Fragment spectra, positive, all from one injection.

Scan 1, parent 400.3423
81.070: 18 C6H9+ / 83.086: 10 C6H11+ / 95.086: 24 C7H11+ / 97.101: 10 C7H13+ / 107.085: 10 C8H11+ / 109.101: 18 C8H13+ / 121.101: 11 C9H13+ / 123.117: 12 C9H15+ / 149.133: 11 C11H17+ / 305.283: 11 / 315.269: 10 C22H35O+ loss of CH11NO3 / 323.295: 24 C21H39O2+ loss of C2H7NO2 / 333.279: 64 C22H37O2+ loss of CH9NO2 / 351.290: 100 C22H39O3+ loss of CH7NO
-> The ion is C23H46NO4+. Estimated probability 1.00. Eluted at 675 s.

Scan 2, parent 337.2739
81.070: 25 C6H9+ / 83.086: 15 C6H11+ / 93.070: 13 C7H9+ / 95.086: 31 C7H11+ / 107.086: 12 C8H11+ / 109.101: 23 C8H13+ / 121.101: 17 C9H13+ / 123.117: 14 C9H15+ / 135.117: 21 C10H15+ / 161.133: 12 C12H17+ / 221.154: 29 / 259.243: 15 C19H31+ loss of C2H6O3 / 277.253: 34 C19H33O+ loss of C2H4O2 / 305.248: 100 C20H33O2+ loss of CH4O
-> Level 3: related to the [M+H]+ ion of Imbricatolic Acid, C=C1CCC2C(C)(C(=O)O)CCCC2(C)C1CCC(C)CCO, with +CH2 (+14.0157 Da). (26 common, 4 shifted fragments) Ion C21H37O3+, neutral C21H36O3. The scaffold is a hypothesis. Eluted at 676 s.

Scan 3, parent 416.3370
81.070: 19 C6H9+ / 95.086: 23 C7H11+ / 109.101: 14 C8H13+ / 111.044: 9 C6H7O2+ / 121.101: 11 C9H13+ / 123.117: 10 C9H15+ / 135.117: 8 C10H15+ / 289.253: 9 C20H33O+ / 299.237: 8 C21H31O+ / 307.263: 22 C20H35O2+ / 317.248: 55 C21H33O2+ loss of C2H13NO3 / 335.258: 100 C21H35O3+ loss of C2H11NO2 / 353.269: 66 C21H37O4+ loss of C2H9NO / 367.284: 17 C22H39O4+ loss of CH7NO
-> Likely formula C23H42O5 ([M+NH4]+, ion C23H46NO5+). Estimated probability 0.99. Eluted at 677 s.

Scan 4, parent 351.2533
81.070: 14 C6H9+ / 95.086: 17 C7H11+ / 97.101: 16 C7H13+ / 107.086: 22 C8H11+ / 109.101: 14 C8H13+ / 125.096: 30 C8H13O+ / 135.081: 15 C9H11O+ / 153.091: 13 C9H13O2+ / 193.123: 51 C12H17O2+ / 203.128: 26 C10H19O4+ / 263.201: 100 C17H27O2+ loss of C4H8O2 / 319.227: 62 C20H31O3+ loss of CH4O / 319.263: 14 / 351.254: 24 C21H35O4+ precursor
-> Likely formula C21H34O4 ([M+H]+, ion C21H35O4+). Estimated probability 0.83. Eluted at 679 s.

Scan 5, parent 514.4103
81.070: 22 C6H9+ / 83.086: 14 C6H11+ / 95.086: 27 C7H11+ / 109.101: 23 C8H13+ / 121.101: 24 C9H13+ / 123.117: 15 C9H15+ / 135.117: 22 C10H15+ / 147.117: 13 C11H15+ / 387.328: 26 / 397.310: 17 C27H41O2+ / 415.322: 39 C27H43O3+ loss of C2H13NO3 / 433.332: 100 C27H45O4+ loss of C2H11NO2 / 447.346: 24 C28H47O4+ loss of CH9NO2 / 465.359: 18 C28H49O5+ loss of CH7NO
-> Likely formula C29H52O6 ([M+NH4]+, ion C29H56NO6+). Estimated probability 0.99. Eluted at 679 s.

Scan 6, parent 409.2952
89.060: 62 / 95.086: 22 C7H11+ / 133.086: 31 / 149.096: 28 C10H13O+ / 163.076: 39 C10H11O2+ / 163.148: 27 C12H19+ / 175.112: 31 C12H15O+ / 195.123: 61 C8H19O5+ / 196.126: 32 / 231.159: 27 C12H23O4+ / 259.191: 54 C14H27O4+ / 289.216: 82 C19H29O2+ / 345.243: 100 C22H33O3+ loss of C2H8O2 / 377.269: 41 C23H37O4+ loss of CH4O
-> Likely formula C24H40O5 ([M+H]+, ion C24H41O5+). Estimated probability 0.92. Eluted at 682 s.

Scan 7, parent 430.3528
81.070: 45 C6H9+ / 83.086: 20 C6H11+ / 95.086: 54 C7H11+ / 109.101: 41 C8H13+ / 121.101: 25 C9H13+ / 123.117: 28 C9H15+ / 135.117: 21 C10H15+ / 303.268: 26 C21H35O+ / 321.279: 28 C21H37O2+ / 331.263: 88 C22H35O2+ loss of C2H13NO3 / 335.295: 29 C22H39O2+ loss of C2H9NO3 / 349.274: 100 C22H37O3+ loss of C2H11NO2 / 367.285: 48 C22H39O4+ loss of C2H9NO / 381.300: 32 C23H41O4+ loss of CH7NO
-> Likely formula C24H44O5 ([M+NH4]+, ion C24H48NO5+). Estimated probability 0.98. Eluted at 683 s.

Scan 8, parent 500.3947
81.070: 13 C6H9+ / 95.086: 20 C7H11+ / 109.101: 15 C8H13+ / 115.039: 11 C5H7O3+ / 121.101: 12 C9H13+ / 133.101: 8 C10H13+ / 135.117: 8 C10H15+ / 355.299: 9 C25H39O+ / 373.311: 24 C25H41O2+ / 383.295: 20 C26H39O2+ / 401.306: 100 C26H41O3+ loss of C2H13NO3 / 405.335: 8 / 419.316: 26 C26H43O4+ loss of C2H11NO2 / 433.331: 40 C27H45O4+ loss of CH9NO2
-> Likely formula C28H50O6 ([M+NH4]+, ion C28H54NO6+). Estimated probability 0.98. Eluted at 684 s.

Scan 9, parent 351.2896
81.070: 38 C6H9+ / 83.086: 36 C6H11+ / 85.065: 26 C5H9O+ / 95.086: 71 C7H11+ / 97.101: 32 C7H13+ / 107.086: 25 C8H11+ / 109.101: 100 C8H13+ / 121.101: 30 C9H13+ / 123.117: 37 C9H15+ / 135.117: 28 C10H15+ / 149.133: 25 C11H17+ / 151.148: 26 C11H19+ / 291.268: 31 C20H35O+ loss of C2H4O2 / 319.263: 89 C21H35O2+ loss of CH4O
-> The ion is C22H39O3+. Estimated probability 1.00. Eluted at 685 s.

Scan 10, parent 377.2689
81.070: 14 C6H9+ / 85.065: 11 C5H9O+ / 95.086: 14 C7H11+ / 105.001: 13 / 107.086: 11 C8H11+ / 109.101: 12 C8H13+ / 119.016: 17 / 135.117: 23 C10H15+ / 191.107: 21 C12H15O2+ / 231.159: 18 C12H23O4+ / 261.185: 100 C17H25O2+ / 289.217: 62 C19H29O2+ loss of C4H8O2 / 345.243: 79 C22H33O3+ loss of CH4O / 377.267: 30 C23H37O4+ precursor
-> Likely formula C23H36O4 ([M+H]+, ion C23H37O4+). Estimated probability 0.93. Eluted at 686 s.

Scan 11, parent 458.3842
81.070: 78 C6H9+ / 83.086: 37 C6H11+ / 95.086: 100 C7H11+ / 107.086: 36 C8H11+ / 109.101: 66 C8H13+ / 121.101: 44 C9H13+ / 123.117: 75 C9H15+ / 135.117: 34 C10H15+ / 137.132: 31 C10H17+ / 359.295: 73 C24H39O2+ loss of C2H13NO3 / 363.326: 57 C24H43O2+ loss of C2H9NO3 / 373.311: 55 C25H41O2+ loss of CH11NO3 / 377.307: 53 / 391.325: 52
-> Likely formula C26H48O5 ([M+NH4]+, ion C26H52NO5+). Estimated probability 0.97. Eluted at 686 s.

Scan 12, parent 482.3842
81.070: 10 C6H9+ / 89.060: 20 / 95.086: 14 C7H11+ / 109.101: 10 C8H13+ / 121.102: 11 C9H13+ / 133.086: 12 / 133.102: 10 C10H13+ / 283.176: 13 / 379.300: 9 C27H39O+ / 389.305: 37 C25H41O3+ loss of C3H11NO2 / 397.311: 48 C27H41O2+ loss of CH11NO3 / 411.325: 16 C28H43O2+ loss of H9NO3 / 429.337: 100 C28H45O3+ loss of 2 H2O + NH3 / 447.347: 45 C28H47O4+ loss of H2O + NH3
-> Likely formula C28H48O5 ([M+NH4]+, ion C28H52NO5+). Estimated probability 0.97. Eluted at 687 s.

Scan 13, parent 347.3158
81.070: 4 C6H9+ / 83.086: 4 C6H11+ / 85.101: 14 C6H13+ / 89.060: 100 / 95.086: 5 C7H11+ / 97.101: 3 / 107.070: 6 C4H11O3+ / 119.086: 3 / 121.101: 3 / 133.086: 19 / 135.117: 3 / 151.097: 37 C6H15O4+
-> The ion is C20H43O4+. Class: Organooxygen compounds. Estimated probability 1.00. Eluted at 688 s.

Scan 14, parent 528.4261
81.070: 44 C6H9+ / 95.086: 52 C7H11+ / 107.086: 19 C8H11+ / 109.101: 33 C8H13+ / 121.101: 43 C9H13+ / 133.101: 19 C10H13+ / 135.117: 30 C10H15+ / 149.133: 20 C11H17+ / 401.343: 37 / 411.324: 30 / 429.338: 100 C28H45O3+ loss of C2H13NO3 / 447.347: 87 C28H47O4+ loss of C2H11NO2 / 461.365: 47 / 479.374: 21 C29H51O5+ loss of CH7NO
-> Likely formula C30H54O6 ([M+NH4]+, ion C30H58NO6+). Estimated probability 0.98. Eluted at 689 s.

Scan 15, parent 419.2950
81.070: 20 C6H9+ / 83.086: 18 C6H11+ / 95.086: 31 C7H11+ / 97.101: 10 C7H13+ / 105.070: 21 C8H9+ / 107.086: 9 C8H11+ / 109.101: 26 C8H13+ / 121.102: 11 C9H13+ / 221.133: 9 C17H17+ / 235.112: 17 C17H15O+ / 261.129: 14 / 261.163: 14 / 263.143: 11 C19H19O+ / 401.284: 100 C29H37O+ loss of H2O
-> The ion is C29H39O2+. Estimated probability 0.91. Eluted at 691 s.

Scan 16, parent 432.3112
95.086: 16 C7H11+ / 107.086: 15 C8H11+ / 109.101: 26 C8H13+ / 119.086: 28 C9H11+ / 121.101: 16 C9H13+ / 133.101: 13 C10H13+ / 147.081: 13 C10H11O+ / 149.133: 22 C11H17+ / 333.271: 13 / 351.281: 35 / 369.291: 33 / 396.290: 26 C26H38NO2+ loss of 2 H2O / 414.301: 100 C26H40NO3+ loss of H2O / 432.312: 58 C26H42NO4+ precursor
-> The ion is C26H42NO4+. Estimated probability 0.97. Eluted at 691 s.

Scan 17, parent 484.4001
81.070: 15 C6H9+ / 83.086: 10 C6H11+ / 89.060: 11 / 95.086: 20 C7H11+ / 107.086: 7 C8H11+ / 109.101: 56 C8H13+ / 119.086: 7 C9H11+ / 121.101: 11 C9H13+ / 137.096: 9 C9H13O+ / 155.107: 39 C9H15O2+ / 172.133: 100 C9H18NO2+ / 173.117: 58 C9H17O3+ / 257.211: 8 C15H29O3+ / 417.336: 9 C27H45O3+ loss of CH9NO2
-> Best ion formula, uncertain: C28H54NO5+. Estimated probability 0.90. Eluted at 693 s.

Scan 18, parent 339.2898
81.070: 78 C6H9+ / 83.086: 32 C6H11+ / 85.065: 23 / 95.086: 85 C7H11+ / 107.086: 27 C8H11+ / 109.101: 53 C8H13+ / 121.101: 35 C9H13+ / 123.117: 43 C9H15+ / 135.117: 33 C10H15+ / 149.133: 28 C11H17+ / 223.206: 36 / 251.237: 80 / 289.253: 41 C20H33O+ loss of CH6O2 / 307.263: 100 C20H35O2+ loss of CH4O
-> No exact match. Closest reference: FA 16:1 methyl ester ([M+H]+ 269.2475), shifted by +70.0419 (+C4H6O). (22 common, 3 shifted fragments) Likely C21H38O3, observed as [M+H]+. The formula is firmer than the structure. Eluted at 694 s.

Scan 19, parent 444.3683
81.070: 71 C6H9+ / 95.086: 72 C7H11+ / 109.101: 61 C8H13+ / 121.101: 36 C9H13+ / 123.117: 42 C9H15+ / 135.117: 32 C10H15+ / 317.284: 29 C22H37O+ / 335.295: 45 C22H39O2+ / 345.279: 94 C23H37O2+ loss of C2H13NO3 / 349.311: 37 C23H41O2+ loss of C2H9NO3 / 362.314: 29 / 363.290: 100 C23H39O3+ loss of C2H11NO2 / 381.300: 48 C23H41O4+ loss of C2H9NO / 395.315: 35 C24H43O4+ loss of CH7NO
-> Likely formula C25H46O5 ([M+NH4]+, ion C25H50NO5+). Class: Fatty Acyls. Estimated probability 0.98. Eluted at 695 s.

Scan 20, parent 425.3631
81.070: 48 C6H9+ / 83.086: 22 C6H11+ / 93.070: 21 C7H9+ / 95.086: 50 C7H11+ / 107.086: 29 C8H11+ / 109.101: 36 C8H13+ / 121.101: 42 C9H13+ / 123.117: 36 C9H15+ / 135.117: 32 C10H15+ / 149.133: 24 C11H17+ / 343.300: 24 C24H39O+ loss of C2H10O3 / 361.311: 100 C24H41O2+ loss of C2H8O2 / 375.327: 28 C25H43O2+ loss of CH6O2 / 393.337: 29 C25H45O3+ loss of CH4O
-> The ion is C26H49O4+. Class: Fatty Acyls. Estimated probability 1.00. Eluted at 695 s.

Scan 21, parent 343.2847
81.070: 45 C6H9+ / 83.086: 25 C6H11+ / 95.086: 61 C7H11+ / 97.101: 26 C7H13+ / 107.086: 15 C8H11+ / 109.101: 31 C8H13+ / 121.101: 33 C9H13+ / 123.117: 17 C9H15+ / 135.117: 36 C10H15+ / 149.133: 23 C11H17+ / 233.227: 39 C17H29+ / 251.237: 45 C17H31O+ loss of C3H8O3 / 279.232: 22 C18H31O2+ loss of C2H8O2 / 329.269: 100 C19H37O4+ loss of CH2
-> Likely formula C20H38O4 ([M+H]+, ion C20H39O4+). Estimated probability 0.99. Eluted at 696 s.
Chance of each structure for C20H38O4 [M+H]+: Dimethyl octadecanedioate, COC(=O)CCCCCCCCCCCCCCCCC(=O)OC, p=0.19 | not listed, p=0.81

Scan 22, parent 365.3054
81.070: 40 C6H9+ / 83.086: 45 C6H11+ / 93.070: 22 C7H9+ / 95.086: 46 C7H11+ / 97.101: 44 C7H13+ / 109.101: 36 C8H13+ / 111.117: 21 C8H15+ / 121.101: 28 C9H13+ / 123.117: 21 C9H15+ / 133.101: 18 C10H13+ / 135.116: 24 C10H15+ / 147.117: 17 C11H15+ / 305.284: 43 C21H37O+ loss of C2H4O2 / 333.279: 100 C22H37O2+ loss of CH4O
-> The ion is C23H41O3+. Estimated probability 1.00. Eluted at 697 s.

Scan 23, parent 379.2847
93.070: 13 C7H9+ / 107.086: 17 C8H11+ / 135.117: 49 C10H15+ / 153.128: 32 C10H17O+ / 163.112: 13 C11H15O+ / 165.091: 14 C10H13O2+ / 179.143: 16 C12H19O+ / 193.123: 76 C12H17O2+ / 205.159: 17 C14H21O+ / 231.159: 51 C12H23O4+ / 263.201: 25 C17H27O2+ / 319.264: 13 C21H35O2+ loss of C2H4O2 / 347.259: 100 C22H35O3+ loss of CH4O / 379.284: 26 C23H39O4+ precursor
-> The ion is C23H39O4+. Estimated probability 0.97. Eluted at 699 s.

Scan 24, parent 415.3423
81.070: 28 C6H9+ / 83.086: 20 C6H11+ / 93.070: 15 C7H9+ / 95.086: 32 C7H11+ / 97.101: 24 C7H13+ / 107.086: 18 C8H11+ / 109.101: 26 C8H13+ / 119.086: 100 C9H11+ / 121.101: 24 C9H13+ / 135.117: 24 C10H15+ / 305.284: 18 C21H37O+ / 315.268: 15 C22H35O+ / 333.279: 76 C22H37O2+ loss of C2H10O3 / 365.306: 17 C23H41O3+ loss of CH6O2
-> Likely formula C24H46O5 ([M+H]+, ion C24H47O5+). Class: Fatty Acyls. Estimated probability 0.97. Eluted at 699 s.

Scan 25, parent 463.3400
81.070: 3 C6H9+ / 83.086: 3 C6H11+ / 95.086: 3 C7H11+ / 97.101: 3 C7H13+ / 107.085: 3 C8H11+ / 109.101: 3 C8H13+ / 223.063: 3 / 225.043: 3 / 229.144: 14 C12H21O4+ / 230.147: 14 / 259.153: 4 / 260.158: 3 / 299.060: 5 / 463.338: 100 C26H48NaO5+ precursor
-> Likely formula C26H48O5 ([M+Na]+, ion C26H48NaO5+). Another ion of the same compound would help confirm this. Estimated probability 0.93. Eluted at 700 s.

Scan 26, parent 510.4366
83.086: 7 C6H11+ / 85.101: 13 C6H13+ / 89.060: 100 / 95.086: 5 C7H11+ / 97.101: 8 C7H13+ / 107.086: 4 C8H11+ / 109.101: 5 C8H13+ / 133.086: 54 / 140.107: 5 / 172.133: 17 C9H18NO2+ / 174.953: 5 / 177.112: 19 / 283.175: 15 C12H27O7+ / 493.413: 22
-> Likely formula C27H56O7 ([M+NH4]+, ion C27H60NO7+). Class: Organooxygen compounds. Estimated probability 0.96. Eluted at 702 s.
Chance of each structure for C27H56O7 [M+NH4]+: CCCCCCCCCCCCCCCOCCOCCOCCOCCOCCOCCO, p=0.50 | not listed, p=0.50

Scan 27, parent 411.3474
81.070: 42 C6H9+ / 83.086: 37 C6H11+ / 93.070: 19 C7H9+ / 95.086: 49 C7H11+ / 97.101: 38 C7H13+ / 107.086: 21 C8H11+ / 109.101: 36 C8H13+ / 111.117: 23 C8H15+ / 121.101: 34 C9H13+ / 123.117: 21 C9H15+ / 135.117: 28 C10H15+ / 149.133: 23 C11H17+ / 319.300: 37 C22H39O+ loss of C3H8O3 / 347.295: 100 C23H39O2+ loss of C2H8O2
-> Likely formula C25H46O4 ([M+H]+, ion C25H47O4+). Class: Fatty Acyls. Estimated probability 0.92. Eluted at 710 s.
Chance of each structure for C25H46O4 [M+H]+: COC(=O)CCCCCCCCCC=CCCCCCCCCCCC(=O)OC (in silico), p=0.14 | not listed, p=0.86

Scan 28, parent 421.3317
81.070: 9 C6H9+ / 83.086: 5 C6H11+ / 95.086: 7 C7H11+ / 97.065: 9 C6H9O+ / 107.086: 5 C8H11+ / 109.101: 6 C8H13+ / 115.076: 19 C6H11O2+ / 121.101: 4 / 123.117: 5 C9H15+ / 125.060: 16 C7H9O2+ / 157.086: 100 C8H13O3+ / 305.247: 5 / 389.305: 6 C25H41O3+ loss of CH4O / 421.327: 8
-> The ion is C26H45O4+. Estimated probability 0.95. Eluted at 712 s.

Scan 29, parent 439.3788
81.070: 34 C6H9+ / 83.086: 17 C6H11+ / 93.070: 20 C7H9+ / 95.086: 34 C7H11+ / 107.086: 17 C8H11+ / 109.101: 22 C8H13+ / 121.101: 31 C9H13+ / 123.117: 15 C9H15+ / 135.117: 24 C10H15+ / 149.133: 16 C11H17+ / 357.316: 16 C25H41O+ loss of C2H10O3 / 375.326: 100 C25H43O2+ loss of C2H8O2 / 389.342: 16 C26H45O2+ loss of CH6O2 / 407.352: 18 C26H47O3+ loss of CH4O
-> Likely formula C27H50O4 ([M+H]+, ion C27H51O4+). Estimated probability 0.98. Eluted at 713 s.

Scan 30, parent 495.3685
81.070: 21 C6H9+ / 95.086: 22 C7H11+ / 157.086: 18 C8H13O3+ / 303.269: 67 C21H35O+ / 325.289: 17 / 361.274: 29 C23H37O3+ / 363.290: 100 C23H39O3+ / 367.300: 21 C26H39O+ / 385.310: 27 C26H41O2+ / 399.326: 35 C27H43O2+ loss of C2H8O4 / 417.337: 18 C27H45O3+ loss of C2H6O3 / 427.321: 23 C28H43O3+ loss of CH8O3 / 445.332: 35 C28H45O4+ loss of CH6O2 / 477.358: 34 C29H49O5+ loss of H2O
-> Likely formula C29H50O6 ([M+H]+, ion C29H51O6+). Estimated probability 0.95. Eluted at 720 s.

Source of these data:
Mass spectrometer: Q Exactive
Study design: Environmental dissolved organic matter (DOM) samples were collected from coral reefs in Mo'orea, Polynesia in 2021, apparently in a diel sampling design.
Material: DOM standard
Run type: standard
Data set: Moorea2021 Diel PearlJam Recharge
Accession: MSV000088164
